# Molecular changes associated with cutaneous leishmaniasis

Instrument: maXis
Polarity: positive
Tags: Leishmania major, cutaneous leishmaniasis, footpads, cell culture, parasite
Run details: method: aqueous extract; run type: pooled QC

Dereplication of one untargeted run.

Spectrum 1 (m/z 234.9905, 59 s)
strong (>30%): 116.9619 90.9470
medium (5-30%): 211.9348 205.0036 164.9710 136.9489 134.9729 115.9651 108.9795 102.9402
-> No confident match or formula.

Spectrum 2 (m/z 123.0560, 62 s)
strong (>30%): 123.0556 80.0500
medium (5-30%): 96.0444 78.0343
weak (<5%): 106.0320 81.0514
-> [M+H]+ of C6H6N2O: Nicotinamide, NC(=O)c1cccnc1. Class: Pyridines and derivatives.
Peak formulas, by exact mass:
  78.0343 = C5H4N+
  80.0500 = C5H6N+
  96.0444 = C5H6NO+
  123.0556 = precursor
Chance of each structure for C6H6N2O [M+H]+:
  Nicotinamide, NC(=O)c1cccnc1, p=0.90
  other, p=0.10

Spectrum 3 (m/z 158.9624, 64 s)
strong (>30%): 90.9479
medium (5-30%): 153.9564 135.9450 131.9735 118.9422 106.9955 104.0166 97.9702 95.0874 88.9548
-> No annotation.

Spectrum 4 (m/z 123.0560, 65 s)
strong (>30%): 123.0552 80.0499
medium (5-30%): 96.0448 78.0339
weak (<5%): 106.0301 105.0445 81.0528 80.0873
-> [M+H]+ of C6H6N2O: Nicotinamide, NC(=O)c1cccnc1.
Peak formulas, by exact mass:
  78.0339 = C5H4N+
  80.0499 = C5H6N+
  96.0448 = C5H6NO+
  123.0552 = precursor
Chance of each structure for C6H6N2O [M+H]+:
  Nicotinamide, NC(=O)c1cccnc1, p=0.91
  other, p=0.09

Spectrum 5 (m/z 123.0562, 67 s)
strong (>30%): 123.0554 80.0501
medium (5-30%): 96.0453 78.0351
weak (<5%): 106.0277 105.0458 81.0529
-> [M+H]+ of C6H6N2O: Nicotinamide, NC(=O)c1cccnc1. Class: Pyridines and derivatives.
Peak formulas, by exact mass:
  78.0351 = C5H4N+
  80.0501 = C5H6N+
  96.0453 = C5H6NO+
  105.0458 = C6H5N2+
  123.0554 = precursor
Chance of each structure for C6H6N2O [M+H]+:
  Nicotinamide, NC(=O)c1cccnc1, p=0.91
  other, p=0.09

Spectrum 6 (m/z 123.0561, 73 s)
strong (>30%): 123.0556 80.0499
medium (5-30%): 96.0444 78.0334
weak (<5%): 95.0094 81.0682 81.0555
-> [M+H]+ of C6H6N2O: Nicotinamide, NC(=O)c1cccnc1. Class: Pyridines and derivatives.
Peak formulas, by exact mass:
  78.0334 = C5H4N+
  80.0499 = C5H6N+
  96.0444 = C5H6NO+
  123.0556 = precursor
Chance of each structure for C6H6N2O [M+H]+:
  Nicotinamide, NC(=O)c1cccnc1, p=0.90
  other, p=0.10

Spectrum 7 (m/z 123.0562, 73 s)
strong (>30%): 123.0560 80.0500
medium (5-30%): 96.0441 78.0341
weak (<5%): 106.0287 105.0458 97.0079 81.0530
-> [M+H]+ of C6H6N2O: Nicotinamide, NC(=O)c1cccnc1. Class: Pyridines and derivatives.
Peak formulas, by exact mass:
  78.0341 = C5H4N+
  80.0500 = C5H6N+
  96.0441 = C5H6NO+
  123.0560 = precursor
Chance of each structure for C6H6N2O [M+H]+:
  Nicotinamide, NC(=O)c1cccnc1, p=0.91
  other, p=0.09

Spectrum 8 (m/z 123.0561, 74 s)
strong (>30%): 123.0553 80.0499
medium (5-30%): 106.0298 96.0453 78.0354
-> [M+H]+ of C6H6N2O: Nicotinamide, NC(=O)c1cccnc1. Class: Pyridines and derivatives.
Peak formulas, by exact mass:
  78.0354 = C5H4N+
  80.0499 = C5H6N+
  96.0453 = C5H6NO+
  106.0298 = C6H4NO+
  123.0553 = precursor
Chance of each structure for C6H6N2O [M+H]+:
  Nicotinamide, NC(=O)c1cccnc1, p=0.90
  other, p=0.10

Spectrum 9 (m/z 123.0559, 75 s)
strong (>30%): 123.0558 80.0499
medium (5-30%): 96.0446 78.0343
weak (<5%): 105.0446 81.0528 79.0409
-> [M+H]+ of C6H6N2O: Nicotinamide, NC(=O)c1cccnc1. Class: Pyridines and derivatives.
Peak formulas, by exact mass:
  78.0343 = C5H4N+
  80.0499 = C5H6N+
  96.0446 = C5H6NO+
  105.0446 = C6H5N2+
  123.0558 = precursor
Chance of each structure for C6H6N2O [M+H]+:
  Nicotinamide, NC(=O)c1cccnc1, p=0.91
  other, p=0.09

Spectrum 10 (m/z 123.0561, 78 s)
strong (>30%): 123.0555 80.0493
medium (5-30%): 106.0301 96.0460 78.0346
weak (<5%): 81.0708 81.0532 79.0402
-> [M+H]+ of C6H6N2O: Nicotinamide, NC(=O)c1cccnc1. Class: Pyridines and derivatives.
Peak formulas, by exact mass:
  78.0346 = C5H4N+
  80.0493 = C5H6N+
  96.0460 = C5H6NO+
  106.0301 = C6H4NO+
  123.0555 = precursor
Chance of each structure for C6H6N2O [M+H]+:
  Nicotinamide, NC(=O)c1cccnc1, p=0.91
  other, p=0.09

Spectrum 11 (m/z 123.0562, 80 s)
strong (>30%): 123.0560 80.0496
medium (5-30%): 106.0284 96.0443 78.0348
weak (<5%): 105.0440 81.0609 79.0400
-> [M+H]+ of C6H6N2O: Nicotinamide, NC(=O)c1cccnc1. Class: Pyridines and derivatives.
Peak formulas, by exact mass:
  78.0348 = C5H4N+
  80.0496 = C5H6N+
  96.0443 = C5H6NO+
  106.0284 = C6H4NO+
  123.0560 = precursor
Chance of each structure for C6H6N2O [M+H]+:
  Nicotinamide, NC(=O)c1cccnc1, p=0.90
  other, p=0.10

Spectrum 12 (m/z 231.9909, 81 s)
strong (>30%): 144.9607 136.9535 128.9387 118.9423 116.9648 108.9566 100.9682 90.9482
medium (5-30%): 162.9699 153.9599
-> No confident match or formula.

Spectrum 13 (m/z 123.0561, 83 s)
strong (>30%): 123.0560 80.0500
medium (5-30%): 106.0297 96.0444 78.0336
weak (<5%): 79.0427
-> [M+H]+ of C6H6N2O: Nicotinamide, NC(=O)c1cccnc1. Class: Pyridines and derivatives.
Peak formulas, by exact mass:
  78.0336 = C5H4N+
  80.0500 = C5H6N+
  96.0444 = C5H6NO+
  106.0297 = C6H4NO+
  123.0560 = precursor
Chance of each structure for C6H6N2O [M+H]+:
  Nicotinamide, NC(=O)c1cccnc1, p=0.91
  other, p=0.09

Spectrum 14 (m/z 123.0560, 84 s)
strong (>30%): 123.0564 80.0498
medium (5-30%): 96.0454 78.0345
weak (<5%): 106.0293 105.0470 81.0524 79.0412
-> [M+H]+ of C6H6N2O: Nicotinamide, NC(=O)c1cccnc1. Class: Pyridines and derivatives.
Peak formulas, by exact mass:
  78.0345 = C5H4N+
  80.0498 = C5H6N+
  96.0454 = C5H6NO+
  106.0293 = C6H4NO+
  123.0564 = precursor
Chance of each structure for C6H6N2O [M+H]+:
  Nicotinamide, NC(=O)c1cccnc1, p=0.91
  other, p=0.09

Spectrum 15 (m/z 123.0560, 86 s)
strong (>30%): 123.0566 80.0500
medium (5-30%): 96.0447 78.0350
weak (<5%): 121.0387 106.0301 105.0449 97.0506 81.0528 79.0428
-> [M+H]+ of C6H6N2O: Nicotinamide, NC(=O)c1cccnc1. Class: Pyridines and derivatives.
Peak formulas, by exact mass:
  78.0350 = C5H4N+
  80.0500 = C5H6N+
  96.0447 = C5H6NO+
  105.0449 = C6H5N2+
  106.0301 = C6H4NO+
  123.0566 = precursor
Chance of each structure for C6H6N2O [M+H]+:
  Nicotinamide, NC(=O)c1cccnc1, p=0.91
  other, p=0.09

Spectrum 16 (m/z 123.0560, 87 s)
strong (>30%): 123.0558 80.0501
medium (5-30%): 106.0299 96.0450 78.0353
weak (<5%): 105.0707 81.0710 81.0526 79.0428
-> [M+H]+ of C6H6N2O: Nicotinamide, NC(=O)c1cccnc1. Class: Pyridines and derivatives.
Peak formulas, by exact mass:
  78.0353 = C5H4N+
  80.0501 = C5H6N+
  96.0450 = C5H6NO+
  106.0299 = C6H4NO+
  123.0558 = precursor
Chance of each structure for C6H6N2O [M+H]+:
  Nicotinamide, NC(=O)c1cccnc1, p=0.90
  other, p=0.10

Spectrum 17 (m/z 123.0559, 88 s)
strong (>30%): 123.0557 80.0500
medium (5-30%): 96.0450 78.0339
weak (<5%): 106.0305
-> [M+H]+ of C6H6N2O: Nicotinamide, NC(=O)c1cccnc1.
Peak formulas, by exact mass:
  78.0339 = C5H4N+
  80.0500 = C5H6N+
  96.0450 = C5H6NO+
  123.0557 = precursor
Chance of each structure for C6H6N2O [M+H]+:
  Nicotinamide, NC(=O)c1cccnc1, p=0.90
  other, p=0.10

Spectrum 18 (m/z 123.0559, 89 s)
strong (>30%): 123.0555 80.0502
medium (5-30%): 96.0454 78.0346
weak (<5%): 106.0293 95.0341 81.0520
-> [M+H]+ of C6H6N2O: Nicotinamide, NC(=O)c1cccnc1. Class: Pyridines and derivatives.
Peak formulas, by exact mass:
  78.0346 = C5H4N+
  80.0502 = C5H6N+
  96.0454 = C5H6NO+
  106.0293 = C6H4NO+
  123.0555 = precursor
Chance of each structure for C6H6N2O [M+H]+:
  Nicotinamide, NC(=O)c1cccnc1, p=0.91
  other, p=0.09

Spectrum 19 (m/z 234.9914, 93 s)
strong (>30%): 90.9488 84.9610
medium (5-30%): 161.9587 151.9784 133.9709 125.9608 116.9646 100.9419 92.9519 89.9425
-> Unknown.

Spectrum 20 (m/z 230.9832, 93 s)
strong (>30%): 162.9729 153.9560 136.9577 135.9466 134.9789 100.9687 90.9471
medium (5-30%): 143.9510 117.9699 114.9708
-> Unassigned.
